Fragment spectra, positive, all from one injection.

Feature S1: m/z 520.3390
(184.0731 1000) "C5H15NO4P+" / (86.0968 341) "C5H12N+" / (104.1072 326) "C5H14NO+" / (124.9998 216) "C2H6O4P+" / (60.0814 98) "C3H10N+" / (520.3391 92) "C26H51NO7P+ precursor" / (185.0765 41) / (71.0735 28) / (98.9843 23) / (502.3285 22).
LPC 18:2, C26H50NO7P, [M+H]+; lysophosphatidylcholine by its class-specific fragments. tR 183 s.

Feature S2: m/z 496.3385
(184.0731 1000) "C5H15NO4P+" / (104.1072 955) "C5H14NO+" / (86.0968 503) "C5H12N+" / (496.3388 360) "C24H51NO7P+ precursor" / (124.9998 288) "C2H6O4P+" / (60.0814 156) "C3H10N+" / (355.3198 85) "C22H43O3+ (loss of C2H8NO4P)" / (313.2731 78) "C19H37O3+ (loss of C5H14NO4P)" / (57.0706 77) "C4H9+" / (478.3282 71) "C24H49NO6P+ (loss of H2O)" / (185.0767 52) / (58.0657 51) "C3H8N+" / (71.0860 51) "C5H11+" / (98.9845 51) "H4O4P+".
Ion formula C24H51NO7P+; adduct and structure open. Class: Glycerophospholipids. Estimated probability 1.00. tR 185 s.

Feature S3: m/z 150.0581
(56.0502 1000) "C3H6N+ (loss of C2H6O2S)" / (104.0531 830) "C4H10NS+ (loss of CH2O2)" / (133.0318 565) "C5H9O2S+ (loss of NH3)" / (61.0113 480) "C2H5S+ (loss of C3H7NO2)" / (102.0552 262) "C4H8NO2+ (loss of CH4S)" / (84.0448 148) "C4H6NO+ (loss of CH6OS)" / (87.0267 125) "C4H7S+ (loss of CH5NO2)" / (150.0569 110) "C5H12NO2S+ precursor" / (121.0285 107) / (105.0702 83) / (74.0605 80) "C3H8NO+ (loss of C2H4OS)" / (74.0241 79) "C2H4NO2+ (loss of C3H8S)" / (65.0393 70) / (148.0867 60).
C5H11NO2S, seen as [M+H]+. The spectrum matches Methionine, CSCCC(N)C(=O)O (MSI level 2). No standard was run, so an isomer is possible. Compound class: Organic acids and derivatives / Carboxylic acids and derivatives. tR 188 s.

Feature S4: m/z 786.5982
(184.0731 1000) "C5H15NO4P+" / (86.0968 295) "C5H12N+" / (124.9998 204) "C2H6O4P+" / (60.0814 57) "C3H10N+" / (185.0766 38) / (98.9844 33) / (71.0735 29).
Lipid: PC 36:2 (C44H84NO8P, [M+H]+). tR 189 s.

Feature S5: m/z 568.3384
(184.0732 1000) "C5H15NO4P+" / (86.0968 404) "C5H12N+" / (104.1072 332) "C5H14NO+" / (124.9998 246) "C2H6O4P+" / (385.2726 110) / (60.0814 99) "C3H10N+" / (568.3376 76) "C30H51NO7P+ precursor" / (98.9844 71) "H4O4P+" / (88.0397 58) "C3H6NO2+" / (91.0545 57) "C7H7+" / (67.0548 56) "C5H7+" / (93.0702 46) "C7H9+" / (185.0768 44) / (79.0547 40) "C6H7+".
[M+H]+ of LPC 22:6, C30H50NO7P (rule-based lipid annotation). tR 190 s.

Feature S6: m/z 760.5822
(184.0731 1000) "C5H15NO4P+" / (86.0968 302) "C5H12N+" / (124.9997 218) "C2H6O4P+" / (60.0814 66) "C3H10N+" / (185.0766 50) / (98.9844 32) / (71.0734 30) / (104.1072 21).
Lipid: PC 34:1 (C42H82NO8P, [M+H]+). Only the total of carbons and double bonds is known. tR 190 s.

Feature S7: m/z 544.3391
(184.0731 1000) "C5H15NO4P+" / (86.0968 386) "C5H12N+" / (104.1072 345) "C5H14NO+" / (124.9998 225) "C2H6O4P+" / (60.0814 124) "C3H10N+" / (544.3398 87) "C28H51NO7P+ precursor" / (59.0610 80) / (361.2729 71) "C23H37O3+ (loss of C5H14NO4P)" / (133.1011 60) "C10H13+" / (98.9845 56) "H4O4P+" / (62.0606 49) "C2H8NO+" / (88.0396 47) "C3H6NO2+" / (91.0546 45) "C7H7+" / (185.0763 42).
Fragments are those of a lysophosphatidylcholine. Mass fits LPC 20:4, C28H50NO7P, as [M+H]+. The chain is known only by its carbons and double bonds. tR 193 s.

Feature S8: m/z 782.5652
(184.0730 1000) / (86.0967 523) "C5H12N+" / (146.9815 270) "C2H5NaO4P+" / (124.9997 200) / (71.0734 75) / (57.0705 67) "C4H9+" / (599.4995 63) / (723.4897 61) / (81.0703 59) "C6H9+" / (95.0858 59) "C7H11+" / (60.0814 59) "C3H10N+" / (67.0547 56) "C5H7+" / (782.5657 53) "C42H82NNaO8P+ precursor" / (69.0704 50) "C5H9+".
Ion formula C42H82NNaO8P+; adduct and structure open. Class: Glycerophospholipids. Estimated probability 0.95. tR 193 s.

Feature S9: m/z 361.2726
(67.0548 1000) "C5H7+" / (91.0545 921) "C7H7+" / (81.0703 820) "C6H9+" / (79.0547 815) "C6H7+" / (361.2730 789) "C23H37O3+ precursor" / (93.0702 654) "C7H9+" / (105.0701 598) "C8H9+" / (95.0858 567) "C7H11+" / (119.0855 487) "C9H11+" / (69.0704 439) "C5H9+" / (57.0342 356) "C3H5O+" / (107.0858 326) "C8H11+" / (55.0549 322) "C4H7+" / (129.0545 301) "C6H9O3+".
Ion formula C23H37O3+; adduct and structure open. Possibly formed in the source. Estimated probability 1.00. tR 195 s.

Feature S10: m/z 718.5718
(184.0731 1000) "C5H15NO4P+" / (86.0968 300) "C5H12N+" / (124.9997 208) "C2H6O4P+" / (60.0814 59) "C3H10N+" / (71.0734 33) / (98.9844 32) / (185.0767 30) / (104.1072 25).
Lipid: PC O-32:1 (C40H80NO7P, [M+H]+). Only the total of carbons and double bonds is known. tR 197 s.

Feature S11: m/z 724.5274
(184.0731 1000) "C5H15NO4P+" / (86.0968 546) "C5H12N+" / (361.2727 466) "C23H37O3+" / (67.0548 276) "C5H7+" / (146.9816 256) / (91.0545 228) "C7H7+" / (81.0703 224) "C6H9+" / (95.0858 204) "C7H11+" / (79.0547 199) "C6H7+" / (364.2606 195) "C18H39NO4P+" / (124.9997 191) "C2H6O4P+" / (666.4816 171) / (93.0702 160) "C7H9+" / (69.0704 143) "C5H9+".
Ion formula C41H75NO7P+; adduct and structure open. Class: Glycerophospholipids. Estimated probability 0.99. tR 197 s.

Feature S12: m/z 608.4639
(184.0731 1000) "C5H15NO4P+" / (104.1072 800) "C5H14NO+" / (86.0968 484) "C5H12N+" / (124.9998 292) "C2H6O4P+" / (608.4649 217) "C32H67NO7P+ precursor" / (60.0814 153) "C3H10N+" / (185.0766 48) / (71.0735 47) / (98.9843 45) "H4O4P+" / (590.4540 44) "C32H65NO6P+ (loss of H2O)" / (67.0547 36) / (105.1104 33) / (57.0705 33) / (81.0703 29).
Level 3: LPC 24:0 | C32H66NO7P | [M+H]+. tR 198 s.

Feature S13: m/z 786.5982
(184.0731 1000) "C5H15NO4P+" / (86.0968 308) "C5H12N+" / (124.9997 207) "C2H6O4P+" / (60.0814 57) "C3H10N+" / (185.0766 42) / (71.0734 34) / (98.9843 33).
phosphatidylcholine; PC 36:2; C44H84NO8P; [M+H]+. Only the total of carbons and double bonds is known. tR 199 s.

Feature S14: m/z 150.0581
(56.0502 1000) "C3H6N+ (loss of C2H6O2S)" / (104.0531 788) "C4H10NS+ (loss of CH2O2)" / (61.0113 562) "C2H5S+ (loss of C3H7NO2)" / (133.0317 527) "C5H9O2S+ (loss of NH3)" / (102.0553 286) "C4H8NO2+ (loss of CH4S)" / (84.0448 219) "C4H6NO+ (loss of CH6OS)" / (87.0267 112) "C4H7S+ (loss of CH5NO2)" / (150.0568 102) "C5H12NO2S+ precursor" / (148.0863 91) / (121.0284 89) / (105.0702 76) / (74.0605 75) "C3H8NO+ (loss of C2H4OS)" / (74.0242 72) "C2H4NO2+ (loss of C3H8S)" / (65.0392 66).
C5H11NO2S, seen as [M+H]+. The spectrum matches Methionine, CSCCC(N)C(=O)O (MSI level 2). Regioisomers cannot be ruled out by MS2. Class: Organic acids and derivatives > Carboxylic acids and derivatives. tR 200 s.

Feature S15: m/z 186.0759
(126.0549 1000) "C6H8NO2+ (loss of C2H4O2)" / (114.0550 845) "C5H8NO2+ (loss of C3H4O2)" / (85.0288 830) "C4H5O2+ (loss of C4H7NO2)" / (84.0448 369) "C4H6NO+ (loss of C4H6O3)" / (186.0757 260) / (116.9720 215) / (140.0705 175) "C7H10NO2+ (loss of CH2O2)" / (117.9798 129) / (140.1432 129) / (114.9562 114) / (86.0968 107) "C5H12N+ (loss of C3O4)" / (98.0603 105) "C5H8NO+ (loss of C3H4O3)" / (70.0657 99) "C4H8N+ (loss of C4H4O4)" / (118.9675 80).
Ion formula C8H12NO4+; adduct and structure open. Estimated probability 0.99. tR 200 s.

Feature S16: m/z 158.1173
(112.1122 1000) "C7H14N+ (loss of CH2O2)" / (72.0813 524) "C4H10N+ (loss of C4H6O2)" / (86.0968 471) "C5H12N+ (loss of C3H4O2)" / (70.0656 369) "C4H8N+ (loss of C4H8O2)" / (158.1172 341) "C8H16NO2+ precursor" / (56.0502 333) "C3H6N+ (loss of C5H10O2)" / (69.0704 291) "C5H9+ (loss of C3H7NO2)" / (102.0552 225) "C4H8NO2+ (loss of C4H8)" / (116.0706 203) "C5H10NO2+ (loss of C3H6)" / (112.0758 182) "C6H10NO+ (loss of C2H6O)" / (118.0863 130) "C5H12NO2+ (loss of C3H4)" / (114.0914 118) "C6H12NO+ (loss of C2H4O)" / (84.0811 105) "C5H10N+ (loss of C3H6O2)" / (102.0915 84) "C5H12NO+ (loss of C3H4O)".
C8H16NO2+; most likely C8H15NO2 as [M+H]+. No structure assigned. Estimated probability 0.84. tR 200 s.
Possible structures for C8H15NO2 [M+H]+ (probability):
  2-(ethenylamino)-4-methylpentanoic acid, C=CNC(CC(C)C)C(=O)O, p=12%
  2-methyl-4-(2-methylpropyl)-1,3-oxazolidin-5-one, CC(C)CC1NC(C)OC1=O, p=4%
  not listed, p=84%

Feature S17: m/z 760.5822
(184.0731 1000) "C5H15NO4P+" / (86.0968 305) "C5H12N+" / (124.9998 214) "C2H6O4P+" / (60.0814 62) "C3H10N+" / (185.0767 43) / (71.0735 36) / (98.9845 34).
Level 3: PC 34:1 | C42H82NO8P | [M+H]+. tR 201 s.

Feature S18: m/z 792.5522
(184.0732 1000) "C5H15NO4P+" / (86.0968 332) "C5H12N+" / (124.9998 211) "C2H6O4P+" / (185.0768 124) / (651.5334 110) / (60.0814 60) "C3H10N+" / (91.0546 60) "C7H7+" / (186.0776 56) / (652.5366 51) / (67.0548 49) "C5H7+" / (81.0704 43) "C6H9+" / (71.0734 41) / (98.9844 38) / (57.0706 38).
Ion formula C45H79NO8P+; adduct and structure open. Class: Glycerophospholipids. Estimated probability 0.99. tR 202 s.

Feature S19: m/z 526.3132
(341.3040 1000) "C21H41O3+ (loss of C3H8NO6P)" / (88.0396 940) "C3H6NO2+" / (98.9844 471) "H4O4P+" / (57.0706 404) "C4H9+" / (106.0501 351) "C3H8NO3+" / (184.0730 341) "C5H15NO4P+" / (155.0102 323) "C3H8O5P+" / (104.1072 301) "C5H14NO+" / (71.0860 278) "C5H11+" / (421.2707 262) "C21H42O6P+ (loss of C3H7NO3)" / (342.3075 221) / (86.0967 168) "C5H12N+" / (95.0858 164) "C7H11+" / (60.0451 162) "C2H6NO+".
Lipid LPS 18:0 (C24H48NO9P, [M+H]+); chains and positions are not fixed. Estimated probability 0.93. tR 202 s.

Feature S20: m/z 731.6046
(184.0731 1000) "C5H15NO4P+" / (86.0968 281) "C5H12N+" / (124.9998 198) "C2H6O4P+" / (60.0814 59) "C3H10N+" / (185.0768 41) / (98.9844 30) / (71.0734 29) / (104.1072 22).
sphingomyelin; SM 36:1;O2; C41H83N2O6P; [M+H]+. tR 203 s.

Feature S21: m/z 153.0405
(153.0405 1000) "C5H5N4O2+ precursor" / (110.0350 523) "C4H4N3O+ (loss of HNCO)" / (113.0347 522) "C4H5N2O2+ (loss of CN2)" / (128.0454 109) / (111.0203 75) / (83.0496 68) / (56.0502 65) / (70.0293 63) "C3H4NO+ (loss of C2HN3O)" / (88.0045 55) / (109.0651 46) / (67.0548 43) / (106.0489 39) / (93.0702 38) / (110.0715 38).
C5H5N4O2+; most likely C5H4N4O2 as [M+H]+. No structure assigned. Estimated probability 0.95. tR 203 s.
Possible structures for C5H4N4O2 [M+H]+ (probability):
  Oxypurinol, O=c1nc2[nH][nH]cc-2c(=O)[nH]1, p=13%
  9-hydroxy-7H-purin-8-one, O=c1[nH]c2cncnc2n1O, p=7%
  3-hydroxy-7H-purin-6-one, O=c1ncn(O)c2nc[nH]c12, p=4%
  not listed, p=76%

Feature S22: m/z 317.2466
(317.2465 1000) "C21H33O2+ precursor" / (81.0703 331) "C6H9+" / (67.0548 265) "C5H7+" / (91.0545 261) "C7H7+" / (95.0857 245) "C7H11+" / (133.1011 241) "C10H13+ (loss of C11H20O2)" / (93.0701 239) "C7H9+" / (119.0855 230) "C9H11+ (loss of C12H22O2)" / (105.0700 218) "C8H9+" / (121.1012 190) "C9H13+ (loss of C12H20O2)" / (79.0546 181) "C6H7+" / (285.2205 178) "C20H29O+ (loss of CH4O)" / (109.1013 166) "C8H13+" / (135.1167 165) "C10H15+ (loss of C11H18O2)".
Ion formula C21H33O2+; adduct and structure open. Estimated probability 1.00. tR 204 s.

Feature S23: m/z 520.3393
(184.0731 1000) "C5H15NO4P+" / (86.0968 351) "C5H12N+" / (104.1072 272) "C5H14NO+" / (124.9997 211) "C2H6O4P+" / (520.3385 97) "C26H51NO7P+ precursor" / (60.0814 81) "C3H10N+" / (185.0766 40) / (264.2679 36) / (71.0735 31) / (98.9844 25) / (502.3270 22) / (81.0703 20).
[M+H]+ of LPC 18:2, C26H50NO7P (rule-based lipid annotation). tR 205 s.

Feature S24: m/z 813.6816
(184.0730 1000) "C5H15NO4P+" / (86.0967 249) "C5H12N+" / (124.9997 179) "C2H6O4P+" / (60.0814 50) "C3H10N+" / (185.0766 50) / (71.0735 28) / (98.9844 27).
Lipid: SM 42:2;O2 (C47H93N2O6P, [M+H]+). tR 206 s.

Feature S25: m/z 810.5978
(184.0730 1000) "C5H15NO4P+" / (86.0967 357) "C5H12N+" / (124.9997 229) "C2H6O4P+" / (60.0814 65) "C3H10N+" / (71.0734 40) / (146.9815 39) / (185.0764 36) / (98.9844 35).
C46H85NO8P+; most likely C46H84NO8P as [M+H]+. No structure assigned. Class: Glycerophospholipids. Estimated probability 0.94. tR 206 s.

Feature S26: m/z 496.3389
(184.0730 1000) "C5H15NO4P+" / (104.1071 833) "C5H14NO+" / (86.0967 446) "C5H12N+" / (496.3384 280) "C24H51NO7P+ precursor" / (124.9997 254) "C2H6O4P+" / (60.0814 161) "C3H10N+" / (313.2726 87) "C19H37O3+ (loss of C5H14NO4P)" / (57.0705 63) "C4H9+" / (478.3275 58) "C24H49NO6P+ (loss of H2O)" / (88.0396 56) "C3H6NO2+" / (197.0804 54) "C10H13O4+" / (85.0288 50) "C4H5O2+" / (98.9844 48) "H4O4P+" / (71.0735 47).
[M+H]+ of LPC 16:0, C24H50NO7P (rule-based lipid annotation). The spectrum gives chain length, not branching or attachment site. tR 207 s.

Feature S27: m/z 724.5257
(361.2727 1000) "C23H37O3+" / (67.0548 495) "C5H7+" / (184.0731 488) "C5H15NO4P+" / (364.2600 443) "C18H39NO4P+" / (91.0545 441) "C7H7+" / (81.0703 425) "C6H9+" / (79.0547 358) "C6H7+" / (93.0701 350) "C7H9+" / (95.0858 349) "C7H11+" / (105.0701 253) "C8H9+" / (86.0968 231) "C5H12N+" / (362.2761 225) / (69.0704 215) "C5H9+" / (119.0855 214) "C9H11+".
Ion formula C41H75NO7P+; adduct and structure open. Class: Glycerophospholipids. Estimated probability 0.99. tR 208 s.

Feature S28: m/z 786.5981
(184.0730 1000) "C5H15NO4P+" / (86.0967 301) "C5H12N+" / (124.9997 216) "C2H6O4P+" / (60.0814 67) "C3H10N+" / (185.0767 37) / (71.0735 34) / (98.9844 33) / (104.1072 21).
PC 36:2, C44H84NO8P, [M+H]+; phosphatidylcholine by its class-specific fragments. Sum composition; the individual chains are not resolved. tR 210 s.

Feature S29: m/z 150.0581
(56.0502 1000) "C3H6N+ (loss of C2H6O2S)" / (104.0530 801) "C4H10NS+ (loss of CH2O2)" / (61.0113 513) "C2H5S+ (loss of C3H7NO2)" / (133.0317 510) "C5H9O2S+ (loss of NH3)" / (102.0552 312) "C4H8NO2+ (loss of CH4S)" / (84.0448 287) "C4H6NO+ (loss of CH6OS)" / (148.0866 198) / (87.0266 102) "C4H7S+ (loss of CH5NO2)" / (122.0964 101) / (150.0559 98) / (105.0700 89) / (74.0241 85) "C2H4NO2+ (loss of C3H8S)" / (74.0605 84) "C3H8NO+ (loss of C2H4OS)" / (121.0283 78).
C5H11NO2S, [M+H]+: Methionine or an isomer (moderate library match). CSCCC(N)C(=O)O. Compound class: Carboxylic acids and derivatives. tR 210 s.

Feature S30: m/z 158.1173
(112.1121 1000) "C7H14N+ (loss of CH2O2)" / (86.0968 466) "C5H12N+ (loss of C3H4O2)" / (72.0813 409) "C4H10N+ (loss of C4H6O2)" / (56.0501 325) "C3H6N+ (loss of C5H10O2)" / (158.1172 310) "C8H16NO2+ precursor" / (69.0704 256) "C5H9+ (loss of C3H7NO2)" / (70.0656 249) "C4H8N+ (loss of C4H8O2)" / (102.0551 221) "C4H8NO2+ (loss of C4H8)" / (116.0707 134) "C5H10NO2+ (loss of C3H6)" / (112.0758 107) "C6H10NO+ (loss of C2H6O)" / (118.0863 92) "C5H12NO2+ (loss of C3H4)" / (114.0914 86) "C6H12NO+ (loss of C2H4O)" / (102.0916 81) "C5H12NO+ (loss of C3H4O)" / (130.1226 75) "C7H16NO+ (loss of CO)".
C8H16NO2+; most likely C8H15NO2 as [M+H]+. No structure assigned. Estimated probability 0.85. tR 211 s.
Possible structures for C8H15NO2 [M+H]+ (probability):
  2-(ethenylamino)-4-methylpentanoic acid, C=CNC(CC(C)C)C(=O)O, p=13%
  2-methyl-4-(2-methylpropyl)-1,3-oxazolidin-5-one, CC(C)CC1NC(C)OC1=O, p=4%
  not listed, p=83%

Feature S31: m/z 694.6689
(292.2991 1000) "C20H38N+" / (264.2678 542) "C18H34N+" / (82.0656 335) "C5H8N+" / (676.6583 210) "C44H86NO3+ (loss of H2O)" / (293.3025 197) / (310.3098 183) "C20H40NO+" / (67.0548 122) "C5H7+" / (280.2989 121) "C19H38N+" / (81.0703 117) "C6H9+" / (56.0502 111) "C3H6N+" / (265.2711 106) / (79.0546 94) "C6H7+" / (282.2782 87) "C18H36NO+" / (184.0730 84).
C44H88NO4+; most likely C44H87NO4 as [M+H]+. No structure assigned. Class: Sphingolipids. Estimated probability 0.94. tR 213 s.

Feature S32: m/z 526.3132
(341.3039 1000) "C21H41O3+ (loss of C3H8NO6P)" / (88.0396 818) "C3H6NO2+" / (98.9844 405) "H4O4P+" / (106.0501 376) "C3H8NO3+" / (155.0101 323) "C3H8O5P+" / (57.0705 320) "C4H9+" / (421.2697 253) "C21H42O6P+ (loss of C3H7NO3)" / (71.0861 236) "C5H11+" / (342.3076 212) / (60.0450 175) "C2H6NO+" / (184.0732 171) "C5H15NO4P+" / (95.0858 139) "C7H11+" / (85.1015 131) "C6H13+" / (81.0704 119) "C6H9+".
Lipid LPS 18:0 (C24H48NO9P, [M+H]+); chains and positions are not fixed. Estimated probability 0.94. tR 213 s.

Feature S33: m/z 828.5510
(184.0730 1000) "C5H15NO4P+" / (86.0968 309) "C5H12N+" / (124.9997 214) "C2H6O4P+" / (60.0814 58) "C3H10N+" / (185.0766 47) / (71.0734 38) / (98.9844 36) / (104.1072 21).
PC 40:9, C48H78NO8P, [M+H]+; phosphatidylcholine by its class-specific fragments. tR 214 s.

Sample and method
Sample origin: Mus musculus
Instrument: Q Exactive Plus
Preparation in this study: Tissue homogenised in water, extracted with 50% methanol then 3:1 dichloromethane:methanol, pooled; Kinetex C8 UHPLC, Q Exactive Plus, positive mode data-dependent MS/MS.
Run details: time: 17 days after infection; health: acute Chagas disease; strain: C3H/HeJ; material: liver; treatment: infected, carnitine; method: C8 column, positive mode, Q Exactive Plus
Study: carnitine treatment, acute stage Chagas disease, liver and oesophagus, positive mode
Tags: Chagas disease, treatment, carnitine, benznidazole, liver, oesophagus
